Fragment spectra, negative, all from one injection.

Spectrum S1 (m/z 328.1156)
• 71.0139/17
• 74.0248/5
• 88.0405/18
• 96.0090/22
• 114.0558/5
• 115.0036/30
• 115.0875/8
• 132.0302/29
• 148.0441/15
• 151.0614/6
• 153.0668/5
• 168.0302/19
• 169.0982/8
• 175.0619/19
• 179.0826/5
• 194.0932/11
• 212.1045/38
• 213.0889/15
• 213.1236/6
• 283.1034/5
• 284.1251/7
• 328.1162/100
Composition C13H18N3O7-; not identified further. It comes off at 59 s. Energy setting: 30.
Peaks:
71.0139 C3H3O2-
74.0248 C2H4NO2-
88.0405 C3H6NO2-
96.0090 C4H2NO2-
114.0558 C5H8NO2-
115.0036 C4H3O4-
115.0875 C5H11N2O-
132.0302 C4H6NO4-
151.0614 C5H11O5-
153.0668 C7H9N2O2-
168.0302 C7H6NO4-
169.0982 C8H13N2O2-
175.0619 C7H11O5-
179.0826 C9H11N2O2-
194.0932 C9H12N3O2-
212.1045 C9H14N3O3-
213.0889 C9H13N2O4-
213.1236 C10H17N2O3-
284.1251 C12H18N3O5-
328.1162 C13H18N3O7- (precursor)

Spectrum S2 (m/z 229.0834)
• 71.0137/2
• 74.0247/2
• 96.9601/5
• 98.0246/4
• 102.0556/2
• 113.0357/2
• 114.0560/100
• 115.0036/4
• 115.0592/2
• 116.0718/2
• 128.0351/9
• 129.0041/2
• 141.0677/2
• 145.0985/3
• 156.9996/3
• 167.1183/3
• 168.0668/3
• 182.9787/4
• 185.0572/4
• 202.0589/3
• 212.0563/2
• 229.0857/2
Composition C9H13N2O5-; not identified further. Class: Carboxylic acids and derivatives. Possibly formed in the source. It comes off at 57 s. Energy setting: 30.
Peaks:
114.0560 C5H8NO2-
128.0351 C5H6NO3-

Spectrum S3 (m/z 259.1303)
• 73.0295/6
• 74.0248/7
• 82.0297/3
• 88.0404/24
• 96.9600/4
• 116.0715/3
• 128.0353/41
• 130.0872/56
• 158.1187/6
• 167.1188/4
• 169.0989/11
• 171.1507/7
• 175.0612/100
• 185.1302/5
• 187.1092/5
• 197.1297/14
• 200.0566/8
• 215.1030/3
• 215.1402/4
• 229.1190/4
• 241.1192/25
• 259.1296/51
Composition C11H19N2O5-; not identified further. It comes off at 59 s. Energy setting: 30.
Peaks:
73.0295 C3H5O2-
74.0248 C2H4NO2-
88.0404 C3H6NO2-
128.0353 C5H6NO3-
130.0872 C6H12NO2-
158.1187 C8H16NO2-
167.1188 C9H15N2O-
169.0989 C8H13N2O2-
171.1507 C9H19N2O-
175.0612 C7H11O5-
185.1302 C9H17N2O2-
187.1092 C8H15N2O3-
197.1297 C10H17N2O2-
200.0566 C8H10NO5-
215.1402 C10H19N2O3-
241.1192 C11H17N2O4-
259.1296 C11H19N2O5- (precursor)

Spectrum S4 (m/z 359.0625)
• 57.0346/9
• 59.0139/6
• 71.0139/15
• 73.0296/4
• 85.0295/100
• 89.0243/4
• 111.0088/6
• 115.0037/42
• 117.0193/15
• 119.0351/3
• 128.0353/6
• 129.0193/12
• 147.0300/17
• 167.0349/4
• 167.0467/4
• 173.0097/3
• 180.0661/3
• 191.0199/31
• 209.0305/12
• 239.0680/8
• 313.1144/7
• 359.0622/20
Likely formula C14H16O11 ([M-H]-, ion C14H15O11-). Class: Organooxygen compounds. It comes off at 57 s. Energy setting: 30.
Peaks:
57.0346 C3H5O-
59.0139 C2H3O2-
71.0139 C3H3O2-
85.0295 C4H5O2-
89.0243 C3H5O3-
111.0088 C5H3O3-
115.0037 C4H3O4-
117.0193 C4H5O4-
129.0193 C5H5O4-
147.0300 C5H7O5-
167.0349 C8H7O4-
191.0199 C6H7O7-
209.0305 C6H9O8-
359.0622 C14H15O11- (precursor)
Candidates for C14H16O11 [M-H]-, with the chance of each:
COc1cc(C(=O)OC(C(=O)O)C(O)C(O)C(O)C(=O)O)ccc1O (in silico) 19%
not listed 81%

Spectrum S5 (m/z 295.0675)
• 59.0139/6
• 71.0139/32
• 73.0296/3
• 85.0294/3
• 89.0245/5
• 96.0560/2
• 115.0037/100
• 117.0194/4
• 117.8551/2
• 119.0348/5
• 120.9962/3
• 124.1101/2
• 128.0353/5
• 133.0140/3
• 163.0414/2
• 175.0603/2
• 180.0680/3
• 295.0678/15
Composition C10H15O10-; not identified further. It comes off at 57 s. Energy setting: 30.
Peaks:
59.0139 C2H3O2-
71.0139 C3H3O2-
89.0245 C3H5O3-
115.0037 C4H3O4-
119.0348 C4H7O4-
295.0678 C10H15O10- (precursor)

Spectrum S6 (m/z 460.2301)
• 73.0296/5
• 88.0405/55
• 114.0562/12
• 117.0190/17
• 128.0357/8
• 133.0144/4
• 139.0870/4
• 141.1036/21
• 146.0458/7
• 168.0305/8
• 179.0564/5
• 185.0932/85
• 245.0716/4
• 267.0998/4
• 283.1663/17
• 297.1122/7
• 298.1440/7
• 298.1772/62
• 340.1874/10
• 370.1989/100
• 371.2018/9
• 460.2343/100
No annotation. It comes off at 56 s. Energy setting: 30.

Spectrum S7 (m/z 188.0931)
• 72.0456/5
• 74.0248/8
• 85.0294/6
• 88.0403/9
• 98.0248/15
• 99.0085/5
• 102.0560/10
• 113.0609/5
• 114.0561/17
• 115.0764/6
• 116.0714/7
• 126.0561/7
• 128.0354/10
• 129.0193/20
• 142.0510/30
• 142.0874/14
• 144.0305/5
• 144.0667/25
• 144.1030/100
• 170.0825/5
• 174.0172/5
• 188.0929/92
Composition C8H14NO4-; not identified further. It comes off at 56 s. Energy setting: 30.
Peaks:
72.0456 C3H6NO-
74.0248 C2H4NO2-
85.0294 C4H5O2-
88.0403 C3H6NO2-
98.0248 C4H4NO2-
99.0085 C4H3O3-
102.0560 C4H8NO2-
113.0609 C6H9O2-
114.0561 C5H8NO2-
115.0764 C6H11O2-
116.0714 C5H10NO2-
126.0561 C6H8NO2-
128.0354 C5H6NO3-
129.0193 C5H5O4-
142.0510 C6H8NO3-
142.0874 C7H12NO2-
144.0305 C5H6NO4-
144.0667 C6H10NO3-
144.1030 C7H14NO2-
170.0825 C8H12NO3-
188.0929 C8H14NO4- (precursor)

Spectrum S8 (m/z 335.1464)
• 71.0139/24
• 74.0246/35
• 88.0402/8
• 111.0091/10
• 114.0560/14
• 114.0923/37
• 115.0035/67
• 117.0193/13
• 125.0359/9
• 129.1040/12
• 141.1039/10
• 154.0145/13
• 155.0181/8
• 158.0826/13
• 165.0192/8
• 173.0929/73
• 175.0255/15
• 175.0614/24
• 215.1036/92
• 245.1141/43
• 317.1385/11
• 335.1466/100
Composition C13H23N2O8-; not identified further. It comes off at 58 s. Energy setting: 30.
Peaks:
71.0139 C3H3O2-
74.0246 C2H4NO2-
88.0402 C3H6NO2-
111.0091 C5H3O3-
114.0560 C5H8NO2-
114.0923 C6H12NO-
115.0035 C4H3O4-
117.0193 C4H5O4-
125.0359 C5H5N2O2-
129.1040 C6H13N2O-
141.1039 C7H13N2O-
154.0145 C6H4NO4-
158.0826 C7H12NO3-
165.0192 C8H5O4-
173.0929 C7H13N2O3-
175.0255 C6H7O6-
175.0614 C7H11O5-
215.1036 C9H15N2O4-
245.1141 C10H17N2O5-
335.1466 C13H23N2O8- (precursor)

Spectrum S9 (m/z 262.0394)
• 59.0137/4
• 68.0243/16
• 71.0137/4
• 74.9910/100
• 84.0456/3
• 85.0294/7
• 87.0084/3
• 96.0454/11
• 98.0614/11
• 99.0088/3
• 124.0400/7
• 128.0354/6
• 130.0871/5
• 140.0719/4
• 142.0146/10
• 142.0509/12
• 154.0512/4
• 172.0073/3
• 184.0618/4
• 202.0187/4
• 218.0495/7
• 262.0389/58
Likely formula C9H13NO6S ([M-H]-, ion C9H12NO6S-). It comes off at 58 s. Energy setting: 30.
Peaks:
59.0137 C2H3O2-
71.0137 C3H3O2-
74.9910 C2H3OS-
85.0294 C4H5O2-
96.0454 C5H6NO-
98.0614 C5H8NO-
124.0400 C6H6NO2-
128.0354 C5H6NO3-
130.0871 C6H12NO2-
140.0719 C7H10NO2-
142.0146 C5H4NO4-
142.0509 C6H8NO3-
184.0618 C8H10NO4-
218.0495 C8H12NO4S-
262.0389 C9H12NO6S- (precursor)

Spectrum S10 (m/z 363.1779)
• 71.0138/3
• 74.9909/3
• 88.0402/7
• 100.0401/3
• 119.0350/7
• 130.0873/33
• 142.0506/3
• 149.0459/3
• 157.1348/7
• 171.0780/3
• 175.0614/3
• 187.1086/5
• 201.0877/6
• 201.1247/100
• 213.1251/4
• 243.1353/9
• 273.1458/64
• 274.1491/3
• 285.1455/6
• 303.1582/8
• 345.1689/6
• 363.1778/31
Likely formula C15H28N2O8 ([M-H]-, ion C15H27N2O8-). It comes off at 58 s. Energy setting: 30.
Peaks:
88.0402 C3H6NO2-
119.0350 C4H7O4-
130.0873 C6H12NO2-
157.1348 C8H17N2O-
187.1086 C8H15N2O3-
201.0877 C8H13N2O4-
201.1247 C9H17N2O3-
243.1353 C11H19N2O4-
273.1458 C12H21N2O5-
285.1455 C13H21N2O5-
363.1778 C15H27N2O8- (precursor)

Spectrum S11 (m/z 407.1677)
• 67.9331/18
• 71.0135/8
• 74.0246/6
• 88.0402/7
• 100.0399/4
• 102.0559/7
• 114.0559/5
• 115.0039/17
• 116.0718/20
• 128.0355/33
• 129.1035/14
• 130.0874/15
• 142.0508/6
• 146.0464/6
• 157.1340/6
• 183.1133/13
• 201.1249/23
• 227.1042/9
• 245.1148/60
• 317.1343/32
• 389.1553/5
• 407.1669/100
Composition C16H27N2O10-; not identified further. Class: Carboxylic acids and derivatives. It comes off at 58 s. Energy setting: 30.
Peaks:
71.0135 C3H3O2-
74.0246 C2H4NO2-
88.0402 C3H6NO2-
100.0399 C4H6NO2-
102.0559 C4H8NO2-
114.0559 C5H8NO2-
115.0039 C4H3O4-
116.0718 C5H10NO2-
128.0355 C5H6NO3-
129.1035 C6H13N2O-
130.0874 C6H12NO2-
142.0508 C6H8NO3-
146.0464 C5H8NO4-
157.1340 C8H17N2O-
183.1133 C9H15N2O2-
201.1249 C9H17N2O3-
227.1042 C10H15N2O4-
245.1148 C10H17N2O5-
317.1343 C13H21N2O7-
389.1553 C16H25N2O9-
407.1669 C16H27N2O10- (precursor)

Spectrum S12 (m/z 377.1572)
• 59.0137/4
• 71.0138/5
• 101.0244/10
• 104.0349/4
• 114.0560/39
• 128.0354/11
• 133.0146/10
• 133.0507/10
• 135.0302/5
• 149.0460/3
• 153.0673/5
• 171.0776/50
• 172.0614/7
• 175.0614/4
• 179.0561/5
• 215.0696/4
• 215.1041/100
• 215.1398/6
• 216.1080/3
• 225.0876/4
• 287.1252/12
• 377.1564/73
Composition C15H25N2O9-; not identified further. It comes off at 57 s. Energy setting: 30.
Peaks:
59.0137 C2H3O2-
71.0138 C3H3O2-
101.0244 C4H5O3-
114.0560 C5H8NO2-
128.0354 C5H6NO3-
133.0146 C4H5O5-
133.0507 C5H9O4-
135.0302 C4H7O5-
153.0673 C7H9N2O2-
171.0776 C7H11N2O3-
172.0614 C7H10NO4-
179.0561 C6H11O6-
215.1041 C9H15N2O4-
215.1398 C10H19N2O3-
287.1252 C12H19N2O6-
377.1564 C15H25N2O9- (precursor)

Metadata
MS platform: Thermo Scientific Q Exactive Plus
Repository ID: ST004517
